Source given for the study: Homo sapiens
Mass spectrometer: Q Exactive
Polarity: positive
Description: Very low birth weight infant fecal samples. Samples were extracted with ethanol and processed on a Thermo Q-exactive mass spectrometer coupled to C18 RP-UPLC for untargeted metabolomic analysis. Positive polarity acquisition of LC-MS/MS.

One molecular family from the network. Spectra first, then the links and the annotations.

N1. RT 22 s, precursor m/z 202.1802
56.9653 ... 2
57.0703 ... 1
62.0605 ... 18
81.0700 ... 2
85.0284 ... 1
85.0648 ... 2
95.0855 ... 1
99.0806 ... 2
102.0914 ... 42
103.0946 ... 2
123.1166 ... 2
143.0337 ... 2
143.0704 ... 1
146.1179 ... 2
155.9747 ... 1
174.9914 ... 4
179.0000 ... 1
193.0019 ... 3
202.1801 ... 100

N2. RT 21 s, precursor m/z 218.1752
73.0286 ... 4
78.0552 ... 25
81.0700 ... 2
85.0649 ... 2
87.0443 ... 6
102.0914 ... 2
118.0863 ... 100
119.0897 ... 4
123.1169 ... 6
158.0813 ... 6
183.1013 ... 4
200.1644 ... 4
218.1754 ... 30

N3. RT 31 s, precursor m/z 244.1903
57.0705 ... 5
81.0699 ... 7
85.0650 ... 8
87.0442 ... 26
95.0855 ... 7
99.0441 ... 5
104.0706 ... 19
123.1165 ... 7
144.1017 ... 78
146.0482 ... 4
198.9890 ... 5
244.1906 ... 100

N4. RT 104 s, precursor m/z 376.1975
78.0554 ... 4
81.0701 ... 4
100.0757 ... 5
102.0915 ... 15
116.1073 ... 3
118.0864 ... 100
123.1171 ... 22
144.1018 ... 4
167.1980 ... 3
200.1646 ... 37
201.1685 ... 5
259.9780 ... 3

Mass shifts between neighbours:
N1 to N2: +15.9950, +O
N1 to N3: +42.0101, +C2H2O
N2 to N4: +158.0224, +C6H6O5

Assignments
N1: Tentative: 4-Hydroxy-1-(2-hydroxyethyl)-2,2,6,6-tetramethylpiperidine (C11H23NO2, [M+H]+), CC1(C)CC(O)CC(C)(C)N1CCO, or a close isomer.
N2: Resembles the [M+H]+ spectrum of 1,2,2,6,6-Pentamethylpiperidin-4-ol (CN1C(C)(C)CC(O)CC1(C)C, m/z 172.1696); the precursor differs by +CH2O2. So [M+H]+ of C11H23NO3. The scaffold is a hypothesis.
N3: Ion C13H26NO3+, likely [M+H]+ of C13H25NO3; structure open.
N4: Ion C17H30NO8+, likely [M+H]+ of C17H29NO8; structure open. Estimated probability 0.92.
